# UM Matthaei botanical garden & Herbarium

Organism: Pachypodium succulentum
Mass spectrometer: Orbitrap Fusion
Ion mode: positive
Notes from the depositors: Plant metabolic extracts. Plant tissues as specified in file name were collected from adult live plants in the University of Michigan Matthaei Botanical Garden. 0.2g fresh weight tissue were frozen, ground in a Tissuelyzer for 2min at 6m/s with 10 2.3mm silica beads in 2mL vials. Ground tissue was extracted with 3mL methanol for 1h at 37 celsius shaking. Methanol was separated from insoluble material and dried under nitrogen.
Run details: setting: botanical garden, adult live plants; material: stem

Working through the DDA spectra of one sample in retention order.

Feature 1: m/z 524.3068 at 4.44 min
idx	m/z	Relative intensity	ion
1	69.034	8	C4H5O+
2	81.070	3	C6H9+
3	85.029	11	C4H5O2+
4	87.044	15	C4H7O2+
5	95.086	6	C7H11+
6	97.029	20	C5H5O2+
7	99.081	3
8	107.086	7	C8H11+
9	109.102	2	C8H13+
10	115.039	44	C5H7O3+
11	121.101	17	C9H13+
12	123.117	2
13	127.039	6	C6H7O3+
14	133.049	37	C5H9O4+
15	135.116	3	C10H15+
16	137.133	8	C10H17+
17	145.049	7
18	149.132	3
19	150.076	5	C5H12NO4+
20	177.164	100	C13H21+
21	195.174	28	C13H23O+
22	213.185	15	C13H25O2+
23	241.072	2
24	277.091	2	C11H17O8+
What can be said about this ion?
Level 2: C24H42O11 | [M+NH4]+ | CC(O)C=CC1C(C)CC(OC2OC(COC3OCC(O)(CO)C3O)C(O)C(O)C2O)CC1(C)C A positional isomer or stereoisomer could give the same spectrum.

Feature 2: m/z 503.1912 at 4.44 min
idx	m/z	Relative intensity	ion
1	85.029	19	C4H5O2+
2	109.029	6	C6H5O2+
3	133.101	8	C10H13+
4	137.060	100	C8H9O2+
5	161.060	26	C10H9O2+
6	175.075	36	C11H11O2+
7	187.075	10	C12H11O2+
8	191.143	7	C13H19O+
9	205.972	6
10	238.234	7
11	251.106	11	C17H15O2+
12	279.101	17	C18H15O3+
13	291.101	18	C19H15O3+
14	311.128	49	C19H19O4+
15	323.128	26	C20H19O4+
16	382.652	7
17	414.138	7
Which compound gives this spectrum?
Composition C26H31O10+; not identified further.

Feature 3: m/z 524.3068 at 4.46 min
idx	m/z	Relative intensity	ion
1	69.034	12	C4H5O+
2	81.070	3	C6H9+
3	85.029	19	C4H5O2+
4	87.044	20	C4H7O2+
5	93.070	3	C7H9+
6	95.086	8	C7H11+
7	97.029	26	C5H5O2+
8	107.086	10	C8H11+
9	109.101	3	C8H13+
10	115.039	65	C5H7O3+
11	121.101	26	C9H13+
12	123.116	2
13	127.039	5	C6H7O3+
14	133.049	65	C5H9O4+
15	135.117	8	C10H15+
16	137.132	10	C10H17+
17	145.049	11
18	149.133	4
19	150.076	9	C5H12NO4+
20	163.060	4	C6H11O5+
21	175.147	3
22	177.164	100	C13H21+
23	195.174	19	C13H23O+
24	241.069	3	C11H13O6+
25	259.081	4	C11H15O7+
26	277.090	3
27	295.101	2	C11H19O9+
28	462.179	2
Which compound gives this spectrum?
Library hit: OC(C)C=CC1C(C)CC(OC2OC(COC3OCC(O)(CO)C3O)C(O)C(O)C2O)CC1(C)C; C24H42O11; [M+NH4]+. Isomers are not excluded.

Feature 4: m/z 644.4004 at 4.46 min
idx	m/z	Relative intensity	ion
1	81.070	6	C6H9+
2	85.029	27	C4H5O2+
3	95.086	10	C7H11+
4	97.029	7	C5H5O2+
5	107.086	3	C8H11+
6	109.101	7	C8H13+
7	121.101	5	C9H13+
8	123.117	6	C9H15+
9	127.039	12	C6H7O3+
10	133.050	3	C5H9O4+
11	135.117	11	C10H15+
12	137.133	3	C10H17+
13	145.049	24
14	149.132	9	C11H17+
15	151.148	3	C11H19+
16	163.060	6	C6H11O5+
17	163.148	7	C12H19+
18	175.148	8	C13H19+
19	177.164	8	C13H21+
20	189.163	6	C14H21+
21	191.178	3
22	203.179	7	C15H23+
23	285.257	39	C21H33+
24	287.274	5	C21H35+
25	302.284	18	C21H36N+
26	320.295	7	C21H38NO+
27	482.347	5	C27H48NO6+
28	644.400	100	precursor
Annotation?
Ion C33H58NO11+, likely [M+H]+ of C33H57NO11; structure open. Class: Steroids and steroid derivatives.

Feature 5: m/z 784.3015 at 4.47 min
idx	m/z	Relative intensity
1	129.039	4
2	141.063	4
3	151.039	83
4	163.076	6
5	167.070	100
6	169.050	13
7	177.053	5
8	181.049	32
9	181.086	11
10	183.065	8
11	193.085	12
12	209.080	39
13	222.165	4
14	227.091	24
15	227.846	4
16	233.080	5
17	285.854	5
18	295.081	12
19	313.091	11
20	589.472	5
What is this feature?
No confident match or formula.

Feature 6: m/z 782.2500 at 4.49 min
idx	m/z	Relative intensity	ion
1	125.059	3
2	127.039	2
3	151.039	100	C8H7O3+
4	169.049	13	C8H9O4+
5	177.054	2
6	211.096	3
7	295.081	14	C14H15O7+
8	313.092	12	C14H17O8+
9	434.886	2
What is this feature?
Ion C35H44NO19+, likely [M+NH4]+ of C35H40O19; structure open. Class: Tannins.
Candidates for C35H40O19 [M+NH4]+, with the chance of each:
- COc1cc(C(=O)OCC2OC(Oc3ccc(OC4OC(COC(=O)c5ccc(O)c(OC)c5)C(O)C(O)C4O)c(OC)c3)C(O)C(O)C2O)ccc1O 13%
- not listed 87%

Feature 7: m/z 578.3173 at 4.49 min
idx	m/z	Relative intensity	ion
1	54.965	4
2	81.071	6	C6H9+
3	85.029	38	C4H5O2+
4	97.029	14	C5H5O2+
5	105.071	7	C8H9+
6	107.086	6	C8H11+
7	109.101	9	C8H13+
8	119.086	8	C9H11+
9	123.118	13	C9H15+
10	127.039	19	C6H7O3+
11	133.101	5	C10H13+
12	145.049	31
13	145.101	34	C11H13+
14	147.079	4	C10H11O+
15	159.116	28	C12H15+
16	161.133	40	C12H17+
17	163.061	12	C6H11O5+
18	173.132	7	C13H17+
19	179.143	18	C12H19O+
20	199.149	10	C15H19+
21	201.164	100	C15H21+
22	203.180	14	C15H23+
23	219.174	75	C15H23O+
24	231.175	5	C16H23O+
25	270.253	4
26	318.738	5
27	378.419	5
28	471.175	5
Identity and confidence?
Ion C27H48NO12+, likely [M+NH4]+ of C27H44O12; structure open.

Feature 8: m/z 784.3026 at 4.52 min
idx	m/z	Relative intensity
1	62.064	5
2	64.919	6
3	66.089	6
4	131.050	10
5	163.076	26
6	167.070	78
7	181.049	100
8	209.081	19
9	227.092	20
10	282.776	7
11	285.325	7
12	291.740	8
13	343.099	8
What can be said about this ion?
No confident match or formula.

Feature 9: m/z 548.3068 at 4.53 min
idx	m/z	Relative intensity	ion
1	69.034	7	C4H5O+
2	81.071	13	C6H9+
3	85.029	11	C4H5O2+
4	85.065	8	C5H9O+
5	87.045	8	C4H7O2+
6	93.070	16	C7H9+
7	95.086	13	C7H11+
8	97.029	12	C5H5O2+
9	105.070	19	C8H9+
10	107.086	26	C8H11+
11	109.102	12	C8H13+
12	115.039	23	C5H7O3+
13	117.070	8	C9H9+
14	119.086	20	C9H11+
15	121.101	29	C9H13+
16	123.117	20	C9H15+
17	131.085	18	C10H11+
18	133.049	25	C5H9O4+
19	133.102	9	C10H13+
20	141.092	7	C8H13O2+
21	145.101	100	C11H13+
22	159.104	8
23	159.117	45	C12H15+
24	161.132	34	C12H17+
25	163.148	14	C12H19+
26	173.132	18	C13H17+
27	201.163	99	C15H21+
28	219.175	10	C15H23O+
Best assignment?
Ion C26H46NO11+, likely [M+NH4]+ of C26H42O11; structure open. Class: Prenol lipids.

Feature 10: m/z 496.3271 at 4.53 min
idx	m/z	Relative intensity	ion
1	85.029	3
2	85.065	8	C5H9O+
3	97.029	2
4	107.085	4	C8H11+
5	121.101	2
6	123.117	3
7	135.116	3
8	145.050	3
9	147.117	5	C11H15+
10	149.132	4
11	159.117	2
12	161.133	2
13	167.143	2
14	175.148	3
15	189.128	9	C13H17O+
16	199.148	3
17	203.143	3
18	205.158	2
19	217.158	3
20	225.164	3
21	255.211	6	C19H27+
22	257.227	4	C19H29+
23	281.226	31
24	281.255	2
25	299.237	100	C21H31O+
26	316.262	4	C21H34NO+
27	317.247	14	C21H33O2+
28	496.327	48	precursor
What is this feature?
Composition C27H46NO7+; not identified further. Class: Steroids and steroid derivatives.

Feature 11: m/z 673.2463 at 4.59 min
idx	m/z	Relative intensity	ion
1	85.029	2	C4H5O2+
2	100.892	2
3	205.047	39	C9H10NaO4+
4	249.072	3	C11H14NaO5+
5	250.080	3
6	263.089	8	C12H16NaO5+
7	415.136	16	C20H24NaO8+
8	427.137	4
9	429.152	15
10	445.146	4	C21H26NaO9+
11	476.164	6	C22H29NaO10+•
12	673.245	100	precursor
Best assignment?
Ion C32H42NaO14+, likely [M+Na]+ of C32H42O14; structure open.
Candidates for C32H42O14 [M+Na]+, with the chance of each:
- COc1cc(C(O)C(CO)Oc2c(OC)cc(C(O)C(CO)Oc3c(OC)cc(CC(O)CO)cc3OC)cc2OC)ccc1O 34%
- COc1cc(C(O)C(CO)Oc2c(OC)cc(C(O)C(CO)Oc3c(OC)cc(C(C)O)cc3OC)cc2OC)cc(OC)c1O (in silico) 5%
- not listed 61%

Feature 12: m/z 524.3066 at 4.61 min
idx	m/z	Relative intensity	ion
1	69.034	3
2	85.029	4	C4H5O2+
3	87.044	8	C4H7O2+
4	88.066	2
5	95.086	4
6	97.029	7	C5H5O2+
7	99.081	5
8	107.086	3
9	115.039	21	C5H7O3+
10	121.101	7	C9H13+
11	125.096	4
12	130.017	2
13	133.049	21	C5H9O4+
14	135.117	2	C10H15+
15	137.133	4	C10H17+
16	145.049	2
17	151.039	2
18	164.070	3
19	177.164	100	C13H21+
20	195.174	32	C13H23O+
21	213.184	27
22	261.147	2
23	281.741	2
24	295.102	2	C11H19O9+
25	335.117	2
26	433.343	2
Identity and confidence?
Level 3: C24H42O11 | [M+NH4]+ | CC(O)C=CC1C(C)CC(OC2OC(COC3OCC(O)(CO)C3O)C(O)C(O)C2O)CC1(C)C or isomer

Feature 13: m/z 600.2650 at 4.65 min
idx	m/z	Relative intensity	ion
1	161.060	9	C10H9O2+
2	167.070	100	C9H11O3+
3	193.086	19	C11H13O3+
4	211.096	17	C11H15O4+
Identity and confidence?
Ion C28H42NO13+, likely [M+NH4]+ of C28H38O13; structure open.
Candidates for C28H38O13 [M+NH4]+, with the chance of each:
- COc1cc(C=CCO)cc(OC)c1OC(CO)Cc1cc(OC)c(OC2OC(CO)C(O)C(O)C2O)c(OC)c1 (in silico) 7%
- COc1cc(CC(COC2OC(CO)C(O)C(O)C2O)Oc2c(OC)cc(C=CCO)cc2OC)cc(OC)c1O (in silico) 4%
- not listed 89%

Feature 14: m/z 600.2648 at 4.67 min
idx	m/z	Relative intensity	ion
1	161.060	8	C10H9O2+
2	167.070	100	C9H11O3+
3	193.086	20	C11H13O3+
4	205.086	7	C12H13O3+
5	206.089	3
6	211.096	20	C11H15O4+
Identity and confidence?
Ion C28H42NO13+, likely [M+NH4]+ of C28H38O13; structure open.
Candidates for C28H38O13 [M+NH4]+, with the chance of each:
- COc1cc(C=CCO)cc(OC)c1OC(CO)Cc1cc(OC)c(OC2OC(CO)C(O)C(O)C2O)c(OC)c1 (in silico) 7%
- COc1cc(CC(COC2OC(CO)C(O)C(O)C2O)Oc2c(OC)cc(C=CCO)cc2OC)cc(OC)c1O (in silico) 4%
- not listed 89%

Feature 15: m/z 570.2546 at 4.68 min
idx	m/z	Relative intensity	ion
1	53.036	2
2	131.049	49	C9H7O+
3	137.060	37	C8H9O2+
4	151.074	4
5	161.060	13	C10H9O2+
6	163.075	40	C10H11O2+
7	179.070	4	C10H11O3+
8	181.086	10	C10H13O3+
9	193.086	100	C11H13O3+
10	194.093	5
11	201.091	8	C13H13O2+
12	219.101	15	C13H15O3+
13	243.744	3
14	315.826	3
15	570.259	7	precursor
Identity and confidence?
Ion C27H40NO12+, likely [M+NH4]+ of C27H36O12; structure open.

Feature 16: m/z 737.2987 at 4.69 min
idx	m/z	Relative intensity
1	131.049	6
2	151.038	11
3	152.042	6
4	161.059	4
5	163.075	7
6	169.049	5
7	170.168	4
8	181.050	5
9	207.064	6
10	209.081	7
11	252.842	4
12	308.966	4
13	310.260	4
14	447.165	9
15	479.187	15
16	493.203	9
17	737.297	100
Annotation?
Unknown.

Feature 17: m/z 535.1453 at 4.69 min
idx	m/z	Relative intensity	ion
1	131.049	6	C9H7O+
2	135.044	2
3	137.059	7	C8H9O2+
4	145.029	3
5	163.039	100	C9H7O3+
6	163.075	4	C10H11O2+
7	167.070	2
8	177.055	13	C10H9O3+
9	181.049	91	C9H9O4+
10	193.049	14	C10H9O4+
11	193.086	3
12	199.060	3
13	325.092	5	C15H17O8+
14	337.093	5	C16H17O8+
15	343.103	3
16	517.135	5	C25H25O12+ (H2O lost)
Which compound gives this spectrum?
Composition C25H27O13+; not identified further. Class: Tannins.

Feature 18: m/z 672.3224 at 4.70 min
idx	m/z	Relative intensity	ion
1	85.029	25	C4H5O2+
2	97.029	6	C5H5O2+
3	127.039	14	C6H7O3+
4	131.049	6	C9H7O+
5	132.052	4
6	145.049	23
7	145.101	2
8	151.039	4	C8H7O3+
9	163.060	6	C6H11O5+
10	163.075	4
11	193.085	3
12	207.065	3
13	295.169	3
14	313.179	52	C20H25O3+
15	331.190	100	C20H27O4+
16	493.243	28	C26H37O9+
17	655.296	6	C32H47O14+ (NH3 lost)
What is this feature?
Ion C32H50NO14+, likely [M+NH4]+ of C32H46O14; structure open.

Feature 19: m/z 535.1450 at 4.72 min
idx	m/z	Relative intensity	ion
1	137.060	7	C8H9O2+
2	155.070	4	C8H11O3+
3	161.059	3
4	163.039	33	C9H7O3+
5	163.075	2
6	177.054	14	C10H9O3+
7	181.049	100	C9H9O4+
8	183.064	3
9	193.049	21	C10H9O4+
10	199.060	10	C9H11O5+
11	207.065	6	C11H11O4+
12	325.093	7	C15H17O8+
13	337.098	2
14	343.102	5	C15H19O9+
Which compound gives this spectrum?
Composition C25H27O13+; not identified further. Class: Tannins.

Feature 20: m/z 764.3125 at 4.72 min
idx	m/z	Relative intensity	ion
1	62.033	5
2	86.119	4
3	153.054	89	C8H9O3+
4	162.067	5
5	167.070	10	C9H11O3+
6	177.055	5	C10H9O3+
7	238.856	5
8	247.095	10	C14H15O4+
9	297.113	5	C18H17O4+
10	307.096	19	C19H15O4+
11	325.106	73	C19H17O5+
12	325.142	9	C20H21O4+
13	337.032	6
14	337.107	6	C20H17O5+
15	339.121	47	C20H19O5+
16	343.117	5	C19H19O6+
17	357.133	100	C20H21O6+
18	745.682	8
Which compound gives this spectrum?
Ion C37H50NO16+, likely [M+NH4]+ of C37H46O16; structure open.
Candidates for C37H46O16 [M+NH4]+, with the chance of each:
- COc1cc(C(O)C(CO)Oc2c(OC)cc(C3Oc4c(OC)cc(C=CCO)cc4C3COC3OC(CO)C(O)C(O)C3O)cc2OC)ccc1O 12%
- COc1cc(C(O)C(CO)Oc2c(OC)cc(C3Oc4c(OC)cc(C=CCO)cc4C3CO)cc2OC)ccc1OC1OC(CO)C(O)C(O)C1O (in silico) 3%
- not listed 85%

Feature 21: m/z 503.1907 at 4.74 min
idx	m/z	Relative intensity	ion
1	69.034	5	C4H5O+
2	85.029	20	C4H5O2+
3	97.029	7	C5H5O2+
4	99.044	2
5	109.065	2
6	127.039	6	C6H7O3+
7	131.049	3
8	137.059	100	C8H9O2+
9	145.049	4
10	161.059	15	C10H9O2+
11	163.075	12	C10H11O2+
12	175.075	56	C11H11O2+
13	179.070	2
14	187.075	11	C12H11O2+
15	199.075	20	C13H11O2+
16	201.090	2
17	251.106	8	C17H15O2+
18	259.075	4
19	263.106	6	C18H15O2+
20	276.079	2
21	279.101	17	C18H15O3+
22	291.100	20	C19H15O3+
23	292.109	10
24	295.132	5	C19H19O3+
25	311.127	30	C19H19O4+
26	323.090	3
27	323.127	41	C20H19O4+
Identity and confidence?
Composition C26H31O10+; not identified further.

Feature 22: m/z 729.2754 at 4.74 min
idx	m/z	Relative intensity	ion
1	111.044	4
2	137.060	4	C8H9O2+
3	147.044	5	C9H7O2+
4	153.054	60	C8H9O3+
5	161.060	6	C10H9O2+
6	167.070	21	C9H11O3+
7	175.075	4	C11H11O2+
8	177.054	5	C10H9O3+
9	179.070	6	C10H11O3+
10	187.075	8	C12H11O2+
11	189.053	4
12	191.070	5	C11H11O3+
13	207.065	4
14	216.077	9
15	229.086	7	C14H13O3+
16	251.107	4	C17H15O2+
17	275.070	4
18	276.078	4
19	307.096	40	C19H15O4+
20	309.111	8	C19H17O4+
21	319.095	8	C20H15O4+
22	321.112	6	C20H17O4+
23	323.128	7	C20H19O4+
24	339.122	100	C20H19O5+
25	341.138	10	C20H21O5+
26	351.122	32	C21H19O5+
27	353.137	4
28	679.507	4
What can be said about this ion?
Composition C37H45O15+; not identified further.
